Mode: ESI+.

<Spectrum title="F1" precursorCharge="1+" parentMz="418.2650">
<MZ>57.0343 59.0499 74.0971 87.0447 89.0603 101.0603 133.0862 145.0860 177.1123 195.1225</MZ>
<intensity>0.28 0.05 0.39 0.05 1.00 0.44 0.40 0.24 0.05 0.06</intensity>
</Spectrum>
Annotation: Composition C17H40NO10+; not identified further. Likely class: Glycerolipids. Observed at 154 s.
Peaks: 57.0343 = C3H5O+; 59.0499 = C3H7O+; 87.0447 = C4H7O2+; 89.0603 = C4H9O2+; 101.0603 = C5H9O2+; 133.0862 = C6H13O3+; 145.0860 = C7H13O3+; 177.1123 = C8H17O4+; 195.1225 = C8H19O5+

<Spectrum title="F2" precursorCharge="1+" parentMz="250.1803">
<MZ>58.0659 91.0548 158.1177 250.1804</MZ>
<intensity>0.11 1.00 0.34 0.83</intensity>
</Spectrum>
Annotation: C15H24NO2+; most likely C15H24NO2 as [M]+. No structure assigned. Observed at 138 s.
Peaks: 58.0659 = C3H8N+; 91.0548 = C7H7+; 158.1177 = C8H16NO2+ loss of C7H8; 250.1804 = C15H24NO2+ precursor
Chance of each structure: C[N+](C)(CCCCCC(=O)O)Cc1ccccc1 as [M]+ (in silico) 0.21; 8-(benzylamino)octanoic acid, O=C(O)CCCCCCCNCc1ccccc1 as [M+H]+ 0.03; not listed 0.76

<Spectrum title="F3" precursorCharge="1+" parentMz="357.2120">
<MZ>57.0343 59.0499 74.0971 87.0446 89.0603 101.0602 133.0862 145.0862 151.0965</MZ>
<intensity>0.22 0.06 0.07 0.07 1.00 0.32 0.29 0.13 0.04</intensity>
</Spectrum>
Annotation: C15H33O9+; most likely C15H32O9 as [M+H]+. No structure assigned. Likely class: Glycerolipids. Observed at 137 s.
Peaks: 57.0343 = C3H5O+; 59.0499 = C3H7O+; 87.0446 = C4H7O2+; 89.0603 = C4H9O2+; 101.0602 = C5H9O2+; 133.0862 = C6H13O3+; 145.0862 = C7H13O3+; 151.0965 = C6H15O4+
Chance of each structure for C15H32O9 [M+H]+: 1,3-bis[2-[2-(2-hydroxyethoxy)ethoxy]ethoxy]propan-2-ol, OCCOCCOCCOCC(O)COCCOCCOCCO 0.16; not listed 0.84

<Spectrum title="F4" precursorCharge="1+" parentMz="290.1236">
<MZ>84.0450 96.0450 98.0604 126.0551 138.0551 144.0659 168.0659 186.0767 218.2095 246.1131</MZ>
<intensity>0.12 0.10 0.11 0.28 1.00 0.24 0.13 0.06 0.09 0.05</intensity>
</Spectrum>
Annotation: Composition C12H20NO7+; not identified further. Likely class: Organooxygen compounds. Observed at 140 s.
Peaks: 84.0450 = C4H6NO+; 96.0450 = C5H6NO+; 98.0604 = C5H8NO+; 126.0551 = C6H8NO2+; 138.0551 = C7H8NO2+; 144.0659 = C6H10NO3+; 168.0659 = C8H10NO3+; 186.0767 = C8H12NO4+

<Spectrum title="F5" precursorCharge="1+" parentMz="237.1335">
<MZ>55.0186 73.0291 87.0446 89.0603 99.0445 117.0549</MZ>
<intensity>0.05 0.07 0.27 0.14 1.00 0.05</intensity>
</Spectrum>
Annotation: C10H21O6+; most likely C10H20O6 as [M+H]+. No structure assigned. Likely class: Carboxylic acids and derivatives. Observed at 156 s.
Peaks: 55.0186 = C3H3O+; 73.0291 = C3H5O2+; 87.0446 = C4H7O2+; 89.0603 = C4H9O2+; 99.0445 = C5H7O2+; 117.0549 = C5H9O3+
Chance of each structure for C10H20O6 [M+H]+: methyl 3-[2-[2-(2-hydroxyethoxy)ethoxy]ethoxy]propanoate, COC(=O)CCOCCOCCOCCO 0.07; COCCOC(=O)CCOCCOCCO (in silico) 0.04; not listed 0.89

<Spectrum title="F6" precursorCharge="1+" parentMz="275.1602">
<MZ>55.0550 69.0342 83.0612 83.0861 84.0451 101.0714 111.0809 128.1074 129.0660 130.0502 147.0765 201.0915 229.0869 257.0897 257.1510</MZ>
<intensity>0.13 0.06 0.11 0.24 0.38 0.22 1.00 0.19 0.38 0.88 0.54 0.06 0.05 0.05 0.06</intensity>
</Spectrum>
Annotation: C12H23N2O5+; most likely C12H22N2O5 as [M+H]+. No structure assigned. Likely class: Carboxylic acids and derivatives. Observed at 137 s.
Peaks: 55.0550 = C4H7+; 69.0342 = C4H5O+; 83.0612 = C4H7N2+; 83.0861 = C6H11+; 84.0451 = C4H6NO+; 101.0714 = C4H9N2O+; 111.0809 = C7H11O+; 128.1074 = C7H14NO+; 129.0660 = C5H9N2O2+; 130.0502 = C5H8NO3+; 147.0765 = C5H11N2O3+; 257.1510 = C12H21N2O4+ loss of H2O

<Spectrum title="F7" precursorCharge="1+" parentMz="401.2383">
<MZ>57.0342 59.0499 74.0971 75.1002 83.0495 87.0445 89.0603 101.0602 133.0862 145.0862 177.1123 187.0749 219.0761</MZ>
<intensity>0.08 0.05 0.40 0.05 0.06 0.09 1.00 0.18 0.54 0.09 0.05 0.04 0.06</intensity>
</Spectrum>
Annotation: C17H37O10+; most likely C17H36O10 as [M+H]+. No structure assigned. Observed at 160 s.
Peaks: 57.0342 = C3H5O+; 59.0499 = C3H7O+; 83.0495 = C5H7O+; 87.0445 = C4H7O2+; 89.0603 = C4H9O2+; 101.0602 = C5H9O2+; 133.0862 = C6H13O3+; 145.0862 = C7H13O3+; 177.1123 = C8H17O4+
Chance of each structure for C17H36O10 [M+H]+: OCCOCCOCCOCCOCC(O)COCCOCCOCCO (in silico) 0.08; OCCOCCOCCOCCOCC(CO)OCCOCCOCCO (in silico) 0.03; not listed 0.89

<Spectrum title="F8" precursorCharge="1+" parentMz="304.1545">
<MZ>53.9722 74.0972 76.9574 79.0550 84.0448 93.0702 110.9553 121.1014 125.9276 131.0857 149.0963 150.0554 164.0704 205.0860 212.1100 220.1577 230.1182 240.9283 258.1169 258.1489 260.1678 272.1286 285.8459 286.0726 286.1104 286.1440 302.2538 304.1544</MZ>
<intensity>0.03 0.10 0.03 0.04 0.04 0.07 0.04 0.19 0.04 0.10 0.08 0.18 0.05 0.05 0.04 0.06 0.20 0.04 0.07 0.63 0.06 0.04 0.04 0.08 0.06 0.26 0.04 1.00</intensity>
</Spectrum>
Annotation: C17H22NO4+; most likely C17H21NO4 as [M+H]+. No structure assigned. Observed at 152 s.
Peaks: 74.0972 = C4H12N+; 79.0550 = C6H7+; 84.0448 = C4H6NO+; 93.0702 = C7H9+; 121.1014 = C9H13+; 131.0857 = C10H11+; 149.0963 = C10H13O+; 150.0554 = C8H8NO2+; 164.0704 = C9H10NO2+; 205.0860 = C12H13O3+ loss of C5H9NO; 230.1182 = C14H16NO2+ loss of C3H6O2; 258.1489 = C16H20NO2+ loss of CH2O2; 272.1286 = C16H18NO3+ loss of CH4O; 286.1440 = C17H20NO3+ loss of H2O; 304.1544 = C17H22NO4+ precursor

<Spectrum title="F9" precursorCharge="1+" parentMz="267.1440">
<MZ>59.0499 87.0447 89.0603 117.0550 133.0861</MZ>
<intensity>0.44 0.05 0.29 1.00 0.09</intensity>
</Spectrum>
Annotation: C11H23O7+; most likely C11H22O7 as [M+H]+. No structure assigned. Likely class: Carboxylic acids and derivatives. Observed at 155 s.
Peaks: 59.0499 = C3H7O+; 87.0447 = C4H7O2+; 89.0603 = C4H9O2+; 117.0550 = C5H9O3+; 133.0861 = C6H13O3+

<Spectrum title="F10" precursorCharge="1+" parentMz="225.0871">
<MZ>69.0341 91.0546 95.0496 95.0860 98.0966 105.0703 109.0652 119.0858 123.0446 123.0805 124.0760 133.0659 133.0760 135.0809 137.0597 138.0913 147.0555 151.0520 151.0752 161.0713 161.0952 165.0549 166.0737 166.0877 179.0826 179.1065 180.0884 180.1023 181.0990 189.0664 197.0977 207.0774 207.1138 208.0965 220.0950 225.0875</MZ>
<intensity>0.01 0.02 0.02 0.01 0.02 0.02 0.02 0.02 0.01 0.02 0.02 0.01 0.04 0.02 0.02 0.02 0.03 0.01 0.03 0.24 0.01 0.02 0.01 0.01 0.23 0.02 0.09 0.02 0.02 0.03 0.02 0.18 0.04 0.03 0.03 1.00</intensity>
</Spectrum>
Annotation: Composition C10H13N2O4+; not identified further. Observed at 144 s.
Peaks: 69.0341 = C4H5O+; 91.0546 = C7H7+; 95.0496 = C6H7O+; 95.0860 = C7H11+; 105.0703 = C8H9+; 109.0652 = C7H9O+; 119.0858 = C9H11+; 123.0446 = C7H7O2+; 123.0805 = C8H11O+; 124.0760 = C7H10NO+; 133.0659 = C9H9O+ loss of CH4N2O3; 133.0760 = C8H9N2+ loss of C2H4O4; 135.0809 = C9H11O+ loss of CH2N2O3; 137.0597 = C8H9O2+ loss of C2H4N2O2; 138.0913 = C8H12NO+ loss of C2HNO3; 147.0555 = C8H7N2O+ loss of C2H6O3; 151.0752 = C9H11O2+ loss of CH2N2O2; 161.0713 = C9H9N2O+ loss of CH2O2 + H2O; 165.0549 = C9H9O3+ loss of CH4N2O; 166.0877 = C9H12NO2+ loss of CHNO2; 179.0826 = C9H11N2O2+ loss of CH2O2; 189.0664 = C10H9N2O2+ loss of 2 H2O; 207.0774 = C10H11N2O3+ loss of H2O; 225.0875 = C10H13N2O4+ precursor
Chance of each structure for C10H12N2O4 [M+H]+: 3-[5-(2-carboxyethyl)pyrazin-2-yl]propanoic acid, O=C(O)CCc1cnc(CCC(=O)O)cn1 0.21; not listed 0.79

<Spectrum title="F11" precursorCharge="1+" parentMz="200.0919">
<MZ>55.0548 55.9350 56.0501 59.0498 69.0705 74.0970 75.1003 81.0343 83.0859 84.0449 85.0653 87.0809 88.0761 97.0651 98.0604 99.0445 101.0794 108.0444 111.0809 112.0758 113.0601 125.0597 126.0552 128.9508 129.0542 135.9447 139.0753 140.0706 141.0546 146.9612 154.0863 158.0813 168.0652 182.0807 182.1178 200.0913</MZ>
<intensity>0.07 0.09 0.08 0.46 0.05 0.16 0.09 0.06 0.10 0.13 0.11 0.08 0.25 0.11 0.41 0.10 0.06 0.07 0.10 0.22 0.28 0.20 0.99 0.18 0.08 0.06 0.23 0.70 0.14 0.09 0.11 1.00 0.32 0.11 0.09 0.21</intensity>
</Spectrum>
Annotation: C9H14NO4+; most likely C9H13NO4 as [M+H]+. No structure assigned. Observed at 152 s.
Peaks: 55.0548 = C4H7+; 56.0501 = C3H6N+; 59.0498 = C3H7O+; 69.0705 = C5H9+; 81.0343 = C5H5O+; 83.0859 = C6H11+; 84.0449 = C4H6NO+; 85.0653 = C5H9O+; 87.0809 = C5H11O+; 88.0761 = C4H10NO+; 97.0651 = C6H9O+; 98.0604 = C5H8NO+; 99.0445 = C5H7O2+; 108.0444 = C6H6NO+ loss of C3H8O3; 111.0809 = C7H11O+ loss of C2H3NO3; 112.0758 = C6H10NO+ loss of C3H4O3; 113.0601 = C6H9O2+ loss of C3H5NO2; 125.0597 = C7H9O2+ loss of C2H5NO2; 126.0552 = C6H8NO2+ loss of C3H6O2; 129.0542 = C6H9O3+ loss of C3H5NO; 139.0753 = C8H11O2+ loss of CH3NO2; 140.0706 = C7H10NO2+ loss of C2H4O2; 141.0546 = C7H9O3+ loss of C2H5NO; 154.0863 = C8H12NO2+ loss of CH2O2; 158.0813 = C7H12NO3+ loss of C2H2O; 168.0652 = C8H10NO3+ loss of CH4O; 200.0913 = C9H14NO4+ precursor

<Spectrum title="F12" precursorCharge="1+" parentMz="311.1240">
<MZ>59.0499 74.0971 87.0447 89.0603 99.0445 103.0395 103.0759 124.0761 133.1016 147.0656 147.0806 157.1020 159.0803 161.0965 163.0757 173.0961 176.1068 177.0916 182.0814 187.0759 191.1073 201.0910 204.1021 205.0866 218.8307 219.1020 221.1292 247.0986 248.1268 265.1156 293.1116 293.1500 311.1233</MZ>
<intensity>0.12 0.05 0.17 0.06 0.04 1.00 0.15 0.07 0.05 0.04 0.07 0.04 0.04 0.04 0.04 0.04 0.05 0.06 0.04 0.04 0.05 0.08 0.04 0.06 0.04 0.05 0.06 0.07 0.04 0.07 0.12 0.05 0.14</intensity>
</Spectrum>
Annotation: C14H19N2O6+; most likely C14H18N2O6 as [M+H]+. No structure assigned. Observed at 142 s.
Peaks: 59.0499 = C3H7O+; 74.0971 = C4H12N+; 87.0447 = C4H7O2+; 89.0603 = C4H9O2+; 99.0445 = C5H7O2+; 103.0395 = C4H7O3+; 103.0759 = C5H11O2+; 124.0761 = C7H10NO+; 133.1016 = C10H13+; 147.0656 = C6H11O4+; 147.0806 = C10H11O+; 157.1020 = C12H13+; 159.0803 = C11H11O+; 161.0965 = C11H13O+; 163.0757 = C10H11O2+; 173.0961 = C12H13O+; 176.1068 = C11H14NO+; 177.0916 = C11H13O2+; 182.0814 = C9H12NO3+; 187.0759 = C12H11O2+; 191.1073 = C12H15O2+; 201.0910 = C13H13O2+; 204.1021 = C12H14NO2+; 205.0866 = C12H13O3+; 219.1020 = C13H15O3+ loss of CH4N2O3; 221.1292 = C12H17N2O2+ loss of C2H2O4; 311.1233 = C14H19N2O6+ precursor

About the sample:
Source given for the study: environmental samples
Mass spectrometer: Q Exactive HF
Preparation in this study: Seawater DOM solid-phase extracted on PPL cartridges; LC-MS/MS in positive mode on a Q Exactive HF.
Setting: incubation experiment E3
Method: LC-MS/MS positive mode, Q Exactive HF
Extract: PPL solid-phase extraction
Material: seawater dissolved organic matter
Dataset: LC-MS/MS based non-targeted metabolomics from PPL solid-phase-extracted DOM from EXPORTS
Tags: DOM, LC-MS/MS
Accession: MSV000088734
